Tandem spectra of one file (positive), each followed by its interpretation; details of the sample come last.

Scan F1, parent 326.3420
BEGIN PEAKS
56.0500		1 "C3H6N+"
57.0704		3 "C4H9+"
60.0449		1 "C2H6NO+"
69.0703		1 "C5H9+"
71.0859		2 "C5H11+"
74.0603		14 "C3H8NO+"
85.1013		1 "C6H13+"
90.9767		1
95.0856		1 "C7H11+"
109.1012		1
284.3313		3 "C19H42N+ (C2H2O lost)"
326.3420		100 "precursor"
END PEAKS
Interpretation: C21H44NO+; most likely C21H43NO as [M+H]+. No structure assigned. It comes off at 391 s.
Chance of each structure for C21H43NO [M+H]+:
- 29% N-methyl-N-octadecylacetamide, CCCCCCCCCCCCCCCCCCN(C)C(C)=O
- 71% not listed

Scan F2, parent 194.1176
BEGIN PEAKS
58.0656		14 "C3H8N+"
59.0497		10 "C3H7O+"
73.0287		9 "C3H5O2+"
89.0598		37
93.0700		6 "C7H9+"
95.0855		5 "C7H11+ (C4H5NO2 lost)"
107.0856		6 "C8H11+ (C3H5NO2 lost)"
130.0168		5
133.0862		6
135.0441		45 "C8H7O2+ (C3H9N lost)"
135.1168		24 "C10H15+ (CHNO2 lost)"
149.0599		5 "C9H9O2+ (C2H7N lost)"
149.9617		6
194.1177		100 "precursor"
END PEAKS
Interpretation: The ion is C11H16NO2+. It comes off at 393 s.
Chance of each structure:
- 22% (3-carboxyphenyl)methyl-trimethylazanium, C[N+](C)(C)Cc1cccc(C(=O)O)c1 as [M]+
- 17% (4-carboxyphenyl)methyl-trimethylazanium, C[N+](C)(C)Cc1ccc(C(=O)O)cc1 as [M]+
- 11% 1,3-Benzodioxolylbutanamine, CCC(N)Cc1ccc2c(c1)OCO2 as [M+H]+
- 3% C[N+](C)(C)CC(=O)c1ccc(O)cc1 as [M]+ (in silico)
- 47% not listed

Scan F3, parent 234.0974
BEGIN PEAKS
73.0287		100 "C3H5O2+"
74.0321		3
116.0706		3
188.0918		41 "C8H14NO4+ (CH2O2 lost)"
189.0954		5
217.1073		3
234.0973		24 "precursor"
END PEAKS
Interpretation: The ion is C9H16NO6+. It comes off at 393 s.
Chance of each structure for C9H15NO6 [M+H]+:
- 42% 2-[bis(2-formyloxyethyl)amino]ethyl formate, O=COCCN(CCOC=O)CCOC=O
- 5% 3-[bis(2-formyloxyethyl)amino]propanoic acid, O=COCCN(CCOC=O)CCC(=O)O
- 4% 3-[bis(2-carboxyethyl)amino]propanoic acid, O=C(O)CCN(CCC(=O)O)CCC(=O)O
- 49% not listed

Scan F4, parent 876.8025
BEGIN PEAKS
57.0704		28 "C4H9+"
59.0496		100 "C3H7O+"
67.0546		28 "C5H7+"
69.0702		37 "C5H9+"
71.0859		20 "C5H11+"
73.0288		25 "C3H5O2+"
81.0701		54 "C6H9+"
83.0857		32 "C6H11+"
87.0442		61 "C4H7O2+"
95.0856		54 "C7H11+"
97.1013		20 "C7H13+"
101.0598		41 "C5H9O2+"
109.1013		29 "C8H13+"
121.1013		21 "C9H13+"
END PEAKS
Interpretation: Ion formula probably C55H106NO6+. It comes off at 395 s.

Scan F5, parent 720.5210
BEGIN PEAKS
59.0497		26 "C3H7O+"
69.0703		18 "C5H9+"
87.0442		19 "C4H7O2+"
111.1169		51 "C8H15+"
133.1013		54 "C10H13+"
147.1169		15 "C11H15+"
173.1327		100 "C13H17+"
174.1362		16
175.1483		20 "C13H19+"
255.2113		19 "C19H27+"
257.2266		84 "C19H29+"
258.2303		17
259.2422		27 "C19H31+"
401.2693		18 "C25H37O4+"
END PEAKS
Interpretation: C45H70NO6+; most likely C45H66O6 as [M+NH4]+. No structure assigned. It comes off at 395 s.
Chance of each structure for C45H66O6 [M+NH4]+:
- 10% CC(C)C1=CCC2C(=C1)CCC1C(C)(C(=O)OCC(CO)(CO)COC(=O)C3(C)CCCC4(C)c5ccc(C(C)C)cc5CCC34)CCCC21C (in silico)
- 90% not listed

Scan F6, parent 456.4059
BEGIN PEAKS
55.0548		15 "C4H7+"
57.0704		20 "C4H9+"
69.0703		32 "C5H9+"
81.0700		31 "C6H9+"
83.0858		26 "C6H11+"
95.0857		46 "C7H11+"
97.1012		30 "C7H13+"
109.1013		100 "C8H13+"
111.1169		21 "C8H15+"
123.0804		15 "C8H11O+"
123.1169		56 "C9H15+"
137.1325		15 "C10H17+"
151.1485		38 "C11H19+"
421.3679		14 "C27H49O3+ (H2O + NH3 lost)"
END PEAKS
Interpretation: C27H54NO4+; most likely C27H50O4 as [M+NH4]+. No structure assigned. It comes off at 399 s.

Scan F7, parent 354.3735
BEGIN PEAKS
57.0704		2 "C4H9+"
60.0449		3 "C2H6NO+"
69.0702		1 "C5H9+"
71.0858		2 "C5H11+"
74.0604		11 "C3H8NO+"
81.0701		1 "C6H9+"
82.9452		1
83.0857		1 "C6H11+"
95.0855		2 "C7H11+"
97.1012		1 "C7H13+"
109.1013		1 "C8H13+"
123.1171		1 "C9H15+"
312.3625		2 "C21H46N+ (C2H2O lost)"
354.3734		100 "precursor"
END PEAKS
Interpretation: The ion is C23H48NO+. It comes off at 400 s.

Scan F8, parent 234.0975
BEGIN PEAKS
73.0287		100 "C3H5O2+"
74.0321		4
109.9260		2
116.0707		5 "C5H10NO2+"
124.0870		3
185.9660		2
188.0919		57 "C8H14NO4+ (CH2O2 lost)"
189.0953		6
217.1071		5
234.0975		35 "precursor"
END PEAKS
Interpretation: The ion is C9H16NO6+. Likely class: Carboxylic acids and derivatives. It comes off at 403 s.
Chance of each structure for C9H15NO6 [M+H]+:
- 42% 2-[bis(2-formyloxyethyl)amino]ethyl formate, O=COCCN(CCOC=O)CCOC=O
- 5% 3-[bis(2-formyloxyethyl)amino]propanoic acid, O=COCCN(CCOC=O)CCC(=O)O
- 4% 3-[bis(2-carboxyethyl)amino]propanoic acid, O=C(O)CCN(CCC(=O)O)CCC(=O)O
- 49% not listed

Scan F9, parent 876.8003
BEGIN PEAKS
57.0704		43 "C4H9+"
59.0496		100 "C3H7O+"
67.0546		41 "C5H7+"
69.0703		44 "C5H9+"
71.0859		27 "C5H11+"
81.0701		58 "C6H9+"
83.0857		50 "C6H11+"
87.0442		67 "C4H7O2+"
95.0856		64 "C7H11+"
97.1013		27 "C7H13+"
101.0598		39 "C5H9O2+"
109.1013		36 "C8H13+"
121.1012		29 "C9H13+"
577.5190		23 "C37H69O4+"
END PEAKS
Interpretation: Ion formula probably C55H106NO6+. It comes off at 405 s.

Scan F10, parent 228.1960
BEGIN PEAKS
55.0548		18 "C4H7+"
67.0547		40 "C5H7+"
69.0703		20 "C5H9+"
81.0701		43 "C6H9+"
83.0857		40 "C6H11+"
93.0700		29 "C7H9+"
95.0856		100 "C7H11+"
97.1013		26 "C7H13+"
100.1122		23 "C6H14N+"
107.0855		17 "C8H11+"
109.1014		48 "C8H13+"
119.0857		22 "C9H11+"
133.1013		19 "C10H13+ (C3H13NO2 lost)"
175.1483		56 "C13H19+ (2 H2O + NH3 lost)"
END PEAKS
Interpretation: The ion is C13H26NO2+. It comes off at 405 s.

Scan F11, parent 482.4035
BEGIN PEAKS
57.0704		18 "C4H9+"
71.0859		11 "C5H11+"
81.0701		12 "C6H9+"
83.0857		16 "C6H11+"
89.0598		100
95.0856		24 "C7H11+"
97.0650		11 "C6H9O+"
109.1013		34 "C8H13+"
123.1171		22 "C9H15+"
133.0860		53
151.1482		11 "C11H19+"
177.1123		14
226.2167		11 "C14H28NO+"
283.1751		45 "C12H27O7+"
END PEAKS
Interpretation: C25H56NO7+; most likely C25H52O7 as [M+NH4]+. No structure assigned. It comes off at 407 s.
Chance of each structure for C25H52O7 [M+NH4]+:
- 15% CCCCCCCCCCCCCOCCOCCOCCOCCOCCOCCO
- 5% CCCCCCCCCCCC(C)OCCOCCOCCOCCOCCOCCO (in silico)
- 80% not listed

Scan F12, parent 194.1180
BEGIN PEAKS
50.9341		4
58.0657		10 "C3H8N+"
59.0496		6 "C3H7O+"
69.0746		5
73.0288		5 "C3H5O2+"
75.9291		4
89.0599		47
133.0861		10
135.0440		43 "C8H7O2+ (C3H9N lost)"
135.1169		34 "C10H15+ (CHNO2 lost)"
167.8121		6
173.1460		5
194.1178		100 "precursor"
END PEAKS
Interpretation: The ion is C11H16NO2+. It comes off at 411 s.
Chance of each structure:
- 22% (3-carboxyphenyl)methyl-trimethylazanium, C[N+](C)(C)Cc1cccc(C(=O)O)c1 as [M]+
- 17% (4-carboxyphenyl)methyl-trimethylazanium, C[N+](C)(C)Cc1ccc(C(=O)O)cc1 as [M]+
- 11% 1,3-Benzodioxolylbutanamine, CCC(N)Cc1ccc2c(c1)OCO2 as [M+H]+
- 3% C[N+](C)(C)CC(=O)c1ccc(O)cc1 as [M]+ (in silico)
- 47% not listed

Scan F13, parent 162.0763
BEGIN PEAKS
65.9997		2
70.0655		10 "C4H8N+ (C2H4O4 lost)"
73.0287		100 "C3H5O2+ (C3H7NO2 lost)"
74.0321		3
81.0451		3
82.0528		8
89.0598		3
105.0335		4
116.0707		57 "C5H10NO2+ (CH2O2 lost)"
123.0791		6
144.0655		4
162.0764		14 "precursor"
END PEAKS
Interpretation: The ion is C6H12NO4+. It comes off at 412 s.

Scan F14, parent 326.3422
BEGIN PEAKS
56.0500		1 "C3H6N+"
57.0704		3 "C4H9+"
60.0449		3 "C2H6NO+"
71.0859		2 "C5H11+"
74.0604		14 "C3H8NO+"
81.0701		1
85.1013		1 "C6H13+"
89.0597		1
90.9768		2
109.1013		1
284.3311		3 "C19H42N+ (C2H2O lost)"
285.3347		1
326.3421		100 "precursor"
END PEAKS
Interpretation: C21H44NO+; most likely C21H43NO as [M+H]+. No structure assigned. Likely class: Carboxylic acids and derivatives. It comes off at 412 s.
Chance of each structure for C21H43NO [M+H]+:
- 30% N-methyl-N-octadecylacetamide, CCCCCCCCCCCCCCCCCCN(C)C(C)=O
- 70% not listed

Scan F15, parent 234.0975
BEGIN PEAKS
73.0288		100 "C3H5O2+"
101.0598		2
116.0708		4
188.0919		53 "C8H14NO4+ (CH2O2 lost)"
189.0954		4
217.1077		2
234.0976		25 "precursor"
END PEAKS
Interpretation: The ion is C9H16NO6+. It comes off at 414 s.
Chance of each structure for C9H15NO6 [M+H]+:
- 42% 2-[bis(2-formyloxyethyl)amino]ethyl formate, O=COCCN(CCOC=O)CCOC=O
- 5% 3-[bis(2-formyloxyethyl)amino]propanoic acid, O=COCCN(CCOC=O)CCC(=O)O
- 4% 3-[bis(2-carboxyethyl)amino]propanoic acid, O=C(O)CCN(CCC(=O)O)CCC(=O)O
- 49% not listed

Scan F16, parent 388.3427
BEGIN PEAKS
57.0704		22 "C4H9+ from *CCCC"
71.0859		25 "C5H11+"
80.9482		6
81.0701		6 "C6H9+"
101.0599		53 "C5H9O2+"
109.0650		5 "C7H9O+"
109.1012		6 "C8H13+"
111.0442		86 "C6H7O2+"
112.0477		7
129.0547		100 "C6H9O3+"
130.0582		9
147.0653		89 "C6H11O4+"
169.0864		6 "C9H13O3+"
184.8892		7
END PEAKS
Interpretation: Best structure, with high confidence: Di(2-ethylhexyl) adipate, CCCCC(CC)COC(=O)CCCCC(=O)OCC(CC)CCCC (C22H42O4, [M+NH4]+). It comes off at 415 s.
Chance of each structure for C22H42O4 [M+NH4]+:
- 90% Di(2-ethylhexyl) adipate, CCCCC(CC)COC(=O)CCCCC(=O)OCC(CC)CCCC
- 10% not listed

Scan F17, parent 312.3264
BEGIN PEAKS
57.0704		3 "C4H9+"
60.0449		8 "C2H6NO+"
71.0858		1 "C5H11+"
73.0287		1
74.0604		11 "C3H8NO+"
85.1013		1 "C6H13+"
270.3158		2 "C18H40N+ (C2H2O lost)"
312.3263		100 "precursor"
END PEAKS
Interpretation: C20H42NO+; most likely C20H41NO as [M+H]+. No structure assigned. It comes off at 419 s.

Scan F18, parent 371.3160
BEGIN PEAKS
55.0548		7 "C4H7+"
57.0704		19 "C4H9+ from *CCCC"
71.0859		24 "C5H11+"
83.0494		9 "C5H7O+"
101.0598		58 "C5H9O2+"
102.0632		3
111.0442		81 "C6H7O2+"
112.0475		5
129.0547		100 "C6H9O3+"
130.0581		7
147.0653		74 "C6H11O4+"
148.0686		7
END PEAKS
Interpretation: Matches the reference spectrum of Di(2-ethylhexyl) adipate. Formula C22H42O4, ion [M+H]+, structure C(OC(=O)CCCCC(=O)OCC(CC)CCCC)C(CC)CCCC. It comes off at 420 s.

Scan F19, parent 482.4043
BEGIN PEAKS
57.0704		17 "C4H9+"
69.0703		23 "C5H9+"
81.0700		11 "C6H9+"
83.0857		22 "C6H11+"
89.0598		100
95.0856		24 "C7H11+"
109.1014		35 "C8H13+"
123.0805		12 "C8H11O+"
123.1170		19 "C9H15+"
133.0860		48
137.1327		12 "C10H17+"
177.1123		15
226.2164		14 "C14H28NO+"
283.1755		40 "C12H27O7+"
END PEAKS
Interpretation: C25H56NO7+; most likely C25H52O7 as [M+NH4]+. No structure assigned. It comes off at 421 s.
Chance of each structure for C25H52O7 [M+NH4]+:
- 15% CCCCCCCCCCCCCOCCOCCOCCOCCOCCOCCO
- 5% CCCCCCCCCCCC(C)OCCOCCOCCOCCOCCOCCO (in silico)
- 80% not listed

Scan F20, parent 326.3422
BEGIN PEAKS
56.0500		1 "C3H6N+"
57.0704		4 "C4H9+"
60.0449		8 "C2H6NO+"
71.0859		2 "C5H11+"
73.0287		1
74.0604		13 "C3H8NO+"
85.1013		1 "C6H13+"
90.9768		3
95.0856		1 "C7H11+"
97.0650		1 "C6H9O+"
158.9646		1
282.2785		1
284.3318		2 "C19H42N+ (C2H2O lost)"
326.3421		100 "precursor"
END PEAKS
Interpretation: C21H44NO+; most likely C21H43NO as [M+H]+. No structure assigned. Likely class: Carboxylic acids and derivatives. It comes off at 423 s.
Chance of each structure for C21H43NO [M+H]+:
- 29% N-methyl-N-octadecylacetamide, CCCCCCCCCCCCCCCCCCN(C)C(C)=O
- 71% not listed

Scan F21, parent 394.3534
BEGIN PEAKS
57.0704		11 "C4H9+"
60.0449		11
69.0703		11 "C5H9+"
71.0859		9 "C5H11+"
81.0702		9 "C6H9+"
89.0598		100
95.0855		10 "C7H11+"
97.0650		8 "C6H9O+"
107.0704		9 "C4H11O3+"
109.1014		8 "C8H13+"
133.0861		37
151.0966		13 "C6H15O4+"
195.1229		84 "C8H19O5+"
354.3735		39
END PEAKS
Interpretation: C21H48NO5+; most likely C21H44O5 as [M+NH4]+. No structure assigned. It comes off at 423 s.
Chance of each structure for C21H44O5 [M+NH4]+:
- 13% 2-[2-[2-(2-tridecoxyethoxy)ethoxy]ethoxy]ethanol, CCCCCCCCCCCCCOCCOCCOCCOCCO
- 6% 2-[2-[2-(2-tridecan-7-yloxyethoxy)ethoxy]ethoxy]ethanol, CCCCCCC(CCCCCC)OCCOCCOCCOCCO
- 4% CCCCCCCCCCCC(C)OCCOCCOCCOCCO (in silico)
- 77% not listed

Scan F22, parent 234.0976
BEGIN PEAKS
73.0288		100 "C3H5O2+"
74.0321		2
116.0707		2
188.0919		51 "C8H14NO4+ (CH2O2 lost)"
189.0953		5
234.0977		27 "precursor"
END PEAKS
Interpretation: The ion is C9H16NO6+. It comes off at 425 s.
Chance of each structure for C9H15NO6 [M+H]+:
- 42% 2-[bis(2-formyloxyethyl)amino]ethyl formate, O=COCCN(CCOC=O)CCOC=O
- 5% 3-[bis(2-formyloxyethyl)amino]propanoic acid, O=COCCN(CCOC=O)CCC(=O)O
- 4% 3-[bis(2-carboxyethyl)amino]propanoic acid, O=C(O)CCN(CCC(=O)O)CCC(=O)O
- 49% not listed

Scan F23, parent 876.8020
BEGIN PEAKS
57.0704		37 "C4H9+"
59.0496		100 "C3H7O+"
67.0546		31 "C5H7+"
69.0703		43 "C5H9+"
71.0859		30 "C5H11+"
73.0287		23 "C3H5O2+"
81.0701		56 "C6H9+"
83.0857		45 "C6H11+"
87.0442		62 "C4H7O2+"
95.0856		65 "C7H11+"
101.0598		42 "C5H9O2+"
109.1013		40 "C8H13+"
121.1013		25 "C9H13+"
577.5193		35 "C37H69O4+"
END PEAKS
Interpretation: Lipid: TG 52:2 (C55H102O6, [M+NH4]+). Only the total of carbons and double bonds is known. It comes off at 426 s.

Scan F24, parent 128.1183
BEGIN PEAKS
59.0609		51 "C2H7N2+ (C4H7N lost)"
60.0449		38
70.0655		61 "C4H8N+ (C2H6N2 lost)"
71.0689		3
72.0811		2
83.0606		22 "C4H7N2+ (C2H7N lost)"
84.0810		3
85.0762		48 "C4H9N2+ (C2H5N lost)"
86.0714		3
86.0796		3
87.0918		2
111.0918		100 "C6H11N2+ (NH3 lost)"
112.0952		8
128.1184		14 "precursor"
END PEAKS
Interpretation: The ion is C6H14N3+. It comes off at 428 s.
Chance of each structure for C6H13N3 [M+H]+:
- 10% 2-(2-methyl-4,5-dihydroimidazol-1-yl)ethanamine, CC1=NCCN1CCN
- 90% not listed

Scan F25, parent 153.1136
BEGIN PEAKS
58.0657		9 "C3H8N+ (C4H5N3 lost)"
59.0735		12
70.0655		22 "C4H8N+ (C3H5N3 lost)"
71.0607		11 "C3H7N2+ (C4H6N2 lost)"
85.0763		15 "C4H9N2+ (C3H4N2 lost)"
95.0604		15 "C5H7N2+ (C2H6N2 lost)"
109.0762		12 "C6H9N2+ (CH4N2 lost)"
110.0714		31 "C5H8N3+ (C2H5N lost)"
111.0792		14
111.0918		43 "C6H11N2+ (CH2N2 lost)"
112.0506		14
112.0870		100 "C5H10N3+ (C2H3N lost)"
136.0871		20 "C7H10N3+ (NH3 lost)"
153.1135		56 "precursor"
END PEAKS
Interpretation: The ion is C7H13N4+. It comes off at 428 s.

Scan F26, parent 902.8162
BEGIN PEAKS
57.0340		21 "C3H5O+"
59.0497		100 "C3H7O+"
67.0546		35 "C5H7+"
69.0703		40 "C5H9+"
73.0288		22 "C3H5O2+"
81.0701		54 "C6H9+"
83.0857		35 "C6H11+"
87.0442		60 "C4H7O2+"
95.0857		60 "C7H11+"
97.1013		28 "C7H13+"
101.0598		48 "C5H9O2+"
109.1013		33 "C8H13+"
121.1013		25 "C9H13+"
603.5358		22 "C39H71O4+"
END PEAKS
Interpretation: [M+NH4]+ of TG 54:3, C57H104O6 (rule-based lipid annotation). It comes off at 429 s.

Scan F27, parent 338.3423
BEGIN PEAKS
55.0548		3 "C4H7+"
57.0704		6 "C4H9+"
60.0449		30 "C2H6NO+"
69.0702		3 "C5H9+"
71.0858		4 "C5H11+"
83.0857		7 "C6H11+"
88.0757		5 "C4H10NO+"
99.0439		3
109.1011		4 "C8H13+"
256.2636		73 "C16H34NO+ (C6H10 lost)"
257.2672		11
296.3318		3 "C20H42N+ (C2H2O lost)"
298.3109		4 "C19H40NO+ (C3H4 lost)"
338.3419		100 "precursor"
END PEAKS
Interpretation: C22H44NO+; most likely C22H43NO as [M+H]+. No structure assigned. It comes off at 432 s.
Chance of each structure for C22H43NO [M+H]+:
- 26% N-cyclohexylhexadecanamide, CCCCCCCCCCCCCCCC(=O)NC1CCCCC1
- 74% not listed

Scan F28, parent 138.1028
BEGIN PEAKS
56.0500		41 "C3H6N+ (C4H6N2 lost)"
58.0292		29
74.0967		45
81.0449		18 "C4H5N2+ (C3H7N lost)"
96.0557		19 "C4H6N3+ (C3H6 lost)"
97.0761		33 "C5H9N2+ (C2H3N lost)"
98.0476		29
98.0714		98 "C4H8N3+ (C3H4 lost)"
99.0554		15
111.0553		20
121.0396		23
121.0762		21 "C7H9N2+ (NH3 lost)"
122.0713		53 "C6H8N3+ (CH4 lost)"
138.1026		100 "precursor"
END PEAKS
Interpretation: The ion is C7H12N3+. It comes off at 433 s.

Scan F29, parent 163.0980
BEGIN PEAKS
54.0344		29 "C3H4N+"
73.0287		9
81.0450		40 "C4H5N2+ (C4H6N2 lost)"
82.0528		100
83.0242		17
83.0606		7 "C4H7N2+ (C4H4N2 lost)"
116.0707		8
121.0636		7
122.0713		33 "C6H8N3+ (C2H3N lost)"
123.0792		85 "C6H9N3+•"
124.0870		10 "C6H10N3+ (C2HN lost)"
136.0870		6 "C7H10N3+ (HCN lost)"
140.0820		13
163.0980		36 "precursor"
END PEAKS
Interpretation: The ion is C8H11N4+. It comes off at 435 s.

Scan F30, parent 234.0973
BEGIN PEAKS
70.0655		2
73.0287		100 "C3H5O2+"
74.0321		4
116.0707		4 "C5H10NO2+"
151.0755		2
188.0919		43 "C8H14NO4+ (CH2O2 lost)"
189.0952		3
190.1087		3
234.0974		19 "precursor"
END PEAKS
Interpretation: The ion is C9H16NO6+. It comes off at 436 s.
Chance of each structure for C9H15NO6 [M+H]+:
- 42% 2-[bis(2-formyloxyethyl)amino]ethyl formate, O=COCCN(CCOC=O)CCOC=O
- 5% 3-[bis(2-formyloxyethyl)amino]propanoic acid, O=COCCN(CCOC=O)CCC(=O)O
- 4% 3-[bis(2-carboxyethyl)amino]propanoic acid, O=C(O)CCN(CCC(=O)O)CCC(=O)O
- 49% not listed

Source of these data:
Instrument: Q Exactive
Study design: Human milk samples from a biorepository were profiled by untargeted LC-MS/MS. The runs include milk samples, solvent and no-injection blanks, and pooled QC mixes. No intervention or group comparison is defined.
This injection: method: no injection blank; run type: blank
